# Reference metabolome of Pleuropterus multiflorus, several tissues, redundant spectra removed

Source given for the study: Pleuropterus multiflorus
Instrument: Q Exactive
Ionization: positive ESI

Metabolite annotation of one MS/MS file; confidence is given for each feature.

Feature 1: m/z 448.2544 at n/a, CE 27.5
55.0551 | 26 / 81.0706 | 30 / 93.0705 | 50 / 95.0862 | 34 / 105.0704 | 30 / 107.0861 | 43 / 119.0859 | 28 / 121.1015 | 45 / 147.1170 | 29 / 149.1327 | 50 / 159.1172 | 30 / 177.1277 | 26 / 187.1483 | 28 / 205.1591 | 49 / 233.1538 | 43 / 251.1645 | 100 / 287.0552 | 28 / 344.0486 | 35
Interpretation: Main product ions: 251.1645 C15H23O3+, 233.1538 C15H21O2+, 205.1591 C14H21O+, 149.1327 C11H17+, 121.1015 C9H13+, 93.0705 C7H9+. Ion C21H38NO9+, likely [M+NH4]+ of C21H34O9; structure open.

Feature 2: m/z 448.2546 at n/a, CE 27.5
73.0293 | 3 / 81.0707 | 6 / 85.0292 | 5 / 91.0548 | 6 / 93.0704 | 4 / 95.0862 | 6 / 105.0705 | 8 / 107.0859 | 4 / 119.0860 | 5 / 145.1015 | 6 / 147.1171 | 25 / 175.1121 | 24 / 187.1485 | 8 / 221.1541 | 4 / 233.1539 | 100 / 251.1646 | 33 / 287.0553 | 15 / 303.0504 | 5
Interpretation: Main product ions: 251.1646 C15H23O3+, 233.1539 C15H21O2+, 147.1171 C11H15+. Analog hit: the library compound | CC(=O)CCC1=C(C)C(OC2OC(CO)C(O)C(O)C2O)C(O)CC1(C)C | [M+NH4]+ | delta +42.0106 | +C2H2O. Likely C21H34O9, observed as [M+NH4]+. The scaffold is a hypothesis.

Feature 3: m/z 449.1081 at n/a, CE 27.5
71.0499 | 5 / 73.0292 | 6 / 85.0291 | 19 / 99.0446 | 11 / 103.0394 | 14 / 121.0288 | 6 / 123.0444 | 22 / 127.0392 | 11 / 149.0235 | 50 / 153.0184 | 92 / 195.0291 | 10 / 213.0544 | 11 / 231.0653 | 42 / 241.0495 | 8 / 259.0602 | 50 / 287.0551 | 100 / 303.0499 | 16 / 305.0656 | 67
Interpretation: Assigned ions: 305.0656 C15H13O7+, 287.0551 C15H11O6+, 153.0184 C7H5O4+. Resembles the [M+H]+ spectrum of Taxifolin 7-glucoside (O=C1c2c(O)cc(OC3OC(CO)C(O)C(O)C3O)cc2OC(c2ccc(O)c(O)c2)C1O, m/z 467.1184); the precursor differs by -H2O. That gives C21H21O11+. The link is tentative.

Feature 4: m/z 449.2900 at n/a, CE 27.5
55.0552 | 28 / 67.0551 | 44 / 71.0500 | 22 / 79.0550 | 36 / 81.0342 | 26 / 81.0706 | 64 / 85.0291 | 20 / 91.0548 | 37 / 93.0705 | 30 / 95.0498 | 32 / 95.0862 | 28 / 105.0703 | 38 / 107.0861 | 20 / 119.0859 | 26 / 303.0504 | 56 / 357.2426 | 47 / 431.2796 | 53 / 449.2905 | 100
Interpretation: Composition C26H41O6+; not identified further.

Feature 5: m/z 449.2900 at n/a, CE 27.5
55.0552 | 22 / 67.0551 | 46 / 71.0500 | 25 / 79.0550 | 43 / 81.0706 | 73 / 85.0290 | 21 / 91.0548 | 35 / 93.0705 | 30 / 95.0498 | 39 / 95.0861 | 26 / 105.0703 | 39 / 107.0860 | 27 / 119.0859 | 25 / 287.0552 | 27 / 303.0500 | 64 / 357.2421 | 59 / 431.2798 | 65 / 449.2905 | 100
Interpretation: Fragment formulas: 431.2798 C26H39O5+, 357.2421 C23H33O3+, 81.0706 C6H9+. Composition C26H41O6+; not identified further.

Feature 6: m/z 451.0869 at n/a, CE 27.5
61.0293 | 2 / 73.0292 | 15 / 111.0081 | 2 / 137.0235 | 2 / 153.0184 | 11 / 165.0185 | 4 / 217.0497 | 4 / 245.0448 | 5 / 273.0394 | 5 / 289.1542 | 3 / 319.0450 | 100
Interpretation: Neutral formula C20H18O12 ([M+H]+); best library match Myricetin-3-O-xyloside, SMILES c1(O)cc(-c2oc3cc(O)cc(O)c3c(=O)c2OC2OCC(O)C(O)C2O)cc(O)c1O. Stereochemistry is not determined.

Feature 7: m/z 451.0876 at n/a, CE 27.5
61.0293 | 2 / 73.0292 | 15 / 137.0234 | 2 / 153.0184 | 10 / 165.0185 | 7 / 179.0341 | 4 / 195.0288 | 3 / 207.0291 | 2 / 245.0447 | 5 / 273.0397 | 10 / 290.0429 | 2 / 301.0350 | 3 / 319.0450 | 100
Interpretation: Myricetin-3-O-xyloside, C20H18O12, [M+H]+, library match (level 2). SMILES O=c1c(OC2OCC(O)C(O)C2O)c(-c2cc(O)c(O)c(O)c2)oc2cc(O)cc(O)c12 No standard was run, so an isomer is possible.

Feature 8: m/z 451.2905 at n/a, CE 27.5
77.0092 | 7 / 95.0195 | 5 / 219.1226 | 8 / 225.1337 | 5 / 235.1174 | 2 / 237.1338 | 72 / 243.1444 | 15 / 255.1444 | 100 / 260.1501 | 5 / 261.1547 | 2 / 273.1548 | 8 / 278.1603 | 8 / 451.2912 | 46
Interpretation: No annotation.

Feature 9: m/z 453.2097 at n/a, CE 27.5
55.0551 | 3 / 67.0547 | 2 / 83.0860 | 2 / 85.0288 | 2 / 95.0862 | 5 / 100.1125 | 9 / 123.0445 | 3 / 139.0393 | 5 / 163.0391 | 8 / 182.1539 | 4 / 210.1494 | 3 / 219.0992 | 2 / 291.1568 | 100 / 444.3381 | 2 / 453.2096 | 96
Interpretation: Ion C21H34NaO9+, likely [M+Na]+ of C21H34O9; structure open.

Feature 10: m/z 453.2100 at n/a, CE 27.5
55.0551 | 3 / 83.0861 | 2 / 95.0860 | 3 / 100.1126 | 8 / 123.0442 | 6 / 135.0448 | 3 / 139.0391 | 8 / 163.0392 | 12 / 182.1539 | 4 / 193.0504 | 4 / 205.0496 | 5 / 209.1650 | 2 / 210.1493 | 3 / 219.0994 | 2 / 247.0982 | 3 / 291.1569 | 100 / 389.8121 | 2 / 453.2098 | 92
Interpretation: Ion C21H34NaO9+, likely [M+Na]+ of C21H34O9; structure open.

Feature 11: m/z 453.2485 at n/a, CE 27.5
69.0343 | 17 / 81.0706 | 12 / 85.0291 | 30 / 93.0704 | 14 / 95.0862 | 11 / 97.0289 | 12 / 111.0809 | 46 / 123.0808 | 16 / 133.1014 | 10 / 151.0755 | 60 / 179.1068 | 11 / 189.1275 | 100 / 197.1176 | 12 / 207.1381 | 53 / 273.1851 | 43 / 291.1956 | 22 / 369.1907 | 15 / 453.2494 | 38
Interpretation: Assigned ions: 207.1381 C13H19O2+, 189.1275 C13H17O+, 151.0755 C9H11O2+, 111.0809 C7H11O+. Composition C24H37O8+; not identified further.

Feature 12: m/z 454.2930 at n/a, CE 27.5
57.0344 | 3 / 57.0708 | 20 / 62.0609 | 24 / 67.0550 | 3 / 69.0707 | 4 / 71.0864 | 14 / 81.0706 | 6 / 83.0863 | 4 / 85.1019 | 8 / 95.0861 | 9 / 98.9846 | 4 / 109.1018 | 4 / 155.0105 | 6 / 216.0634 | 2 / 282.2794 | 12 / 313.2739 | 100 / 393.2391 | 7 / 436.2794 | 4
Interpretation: [M+H]+ of LPE 16:0, C21H44NO7P (rule-based lipid annotation). The spectrum gives chain length, not branching or attachment site.

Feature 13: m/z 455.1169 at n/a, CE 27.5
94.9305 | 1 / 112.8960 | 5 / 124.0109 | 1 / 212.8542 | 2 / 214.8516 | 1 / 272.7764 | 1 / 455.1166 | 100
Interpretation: No confident match or formula.

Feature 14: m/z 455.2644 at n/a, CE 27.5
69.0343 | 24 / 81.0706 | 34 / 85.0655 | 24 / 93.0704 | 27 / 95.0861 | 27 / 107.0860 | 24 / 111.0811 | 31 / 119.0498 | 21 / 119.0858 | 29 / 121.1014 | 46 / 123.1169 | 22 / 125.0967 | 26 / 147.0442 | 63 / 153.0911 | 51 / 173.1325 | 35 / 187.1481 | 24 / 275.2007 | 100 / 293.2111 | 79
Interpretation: Main product ions: 293.2111 C18H29O3+, 275.2007 C18H27O2+, 147.0442 C9H7O2+. Composition C24H39O8+; not identified further.

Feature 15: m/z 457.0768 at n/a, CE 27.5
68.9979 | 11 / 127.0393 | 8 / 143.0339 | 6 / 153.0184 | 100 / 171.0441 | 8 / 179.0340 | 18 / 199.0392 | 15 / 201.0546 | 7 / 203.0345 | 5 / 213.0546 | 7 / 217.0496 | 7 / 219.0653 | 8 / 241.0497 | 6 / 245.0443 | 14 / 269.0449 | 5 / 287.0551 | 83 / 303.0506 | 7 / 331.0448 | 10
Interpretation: Assigned ions: 287.0551 C15H11O6+, 199.0392 C12H7O3+, 179.0340 C9H7O4+, 153.0184 C7H5O4+. Composition C22H17O11+; not identified further.

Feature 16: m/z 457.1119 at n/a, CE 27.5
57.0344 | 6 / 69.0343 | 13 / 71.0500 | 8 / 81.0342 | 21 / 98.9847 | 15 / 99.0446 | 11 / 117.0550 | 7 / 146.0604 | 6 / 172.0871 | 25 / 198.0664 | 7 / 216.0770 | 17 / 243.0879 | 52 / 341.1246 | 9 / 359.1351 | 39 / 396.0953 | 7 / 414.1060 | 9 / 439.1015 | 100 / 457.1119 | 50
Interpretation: C17H21N4O9P, [M+H]+: flavin mononucleotide or an isomer (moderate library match). Cc1cc2nc3c(=O)[nH]c(=O)nc-3n(CC(O)C(O)C(O)COP(=O)(O)O)c2cc1C

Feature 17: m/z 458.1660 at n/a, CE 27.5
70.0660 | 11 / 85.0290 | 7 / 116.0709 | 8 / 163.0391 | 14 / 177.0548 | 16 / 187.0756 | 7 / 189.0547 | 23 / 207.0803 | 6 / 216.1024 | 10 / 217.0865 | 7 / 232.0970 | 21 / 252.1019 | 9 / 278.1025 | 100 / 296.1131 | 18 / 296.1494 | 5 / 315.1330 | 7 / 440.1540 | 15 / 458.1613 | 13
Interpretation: Ion C20H28NO11+, likely [M+H]+ of C20H27NO11; structure open.

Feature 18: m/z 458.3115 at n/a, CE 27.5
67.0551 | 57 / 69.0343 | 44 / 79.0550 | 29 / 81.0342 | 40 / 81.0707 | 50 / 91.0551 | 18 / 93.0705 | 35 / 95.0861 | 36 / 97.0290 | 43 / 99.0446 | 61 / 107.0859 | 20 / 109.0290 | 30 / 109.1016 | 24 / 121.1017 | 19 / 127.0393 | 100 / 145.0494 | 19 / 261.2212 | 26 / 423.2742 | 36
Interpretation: Ion C24H44NO7+, likely [M+NH4]+ of C24H40O7; structure open.

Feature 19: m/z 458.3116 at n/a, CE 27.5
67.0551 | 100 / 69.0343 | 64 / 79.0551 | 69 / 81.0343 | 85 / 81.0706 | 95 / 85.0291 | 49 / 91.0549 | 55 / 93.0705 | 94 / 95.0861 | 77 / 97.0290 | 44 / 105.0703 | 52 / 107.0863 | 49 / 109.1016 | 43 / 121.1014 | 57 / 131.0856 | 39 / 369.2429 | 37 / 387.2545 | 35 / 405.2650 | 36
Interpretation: Assigned ions: 95.0861 C7H11+, 93.0705 C7H9+, 81.0706 C6H9+, 81.0343 C5H5O+, 79.0551 C6H7+, 67.0551 C5H7+. Ion C24H44NO7+, likely [M+NH4]+ of C24H40O7; structure open.

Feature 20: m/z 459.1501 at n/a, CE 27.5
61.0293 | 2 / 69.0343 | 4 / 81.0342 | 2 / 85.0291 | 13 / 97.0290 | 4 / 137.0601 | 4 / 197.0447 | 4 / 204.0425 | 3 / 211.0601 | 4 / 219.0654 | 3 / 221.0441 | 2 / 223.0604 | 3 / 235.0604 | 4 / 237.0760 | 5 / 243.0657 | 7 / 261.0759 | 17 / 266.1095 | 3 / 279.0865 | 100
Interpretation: Ion C20H27O12+, likely [M+H]+ of C20H26O12; structure open.
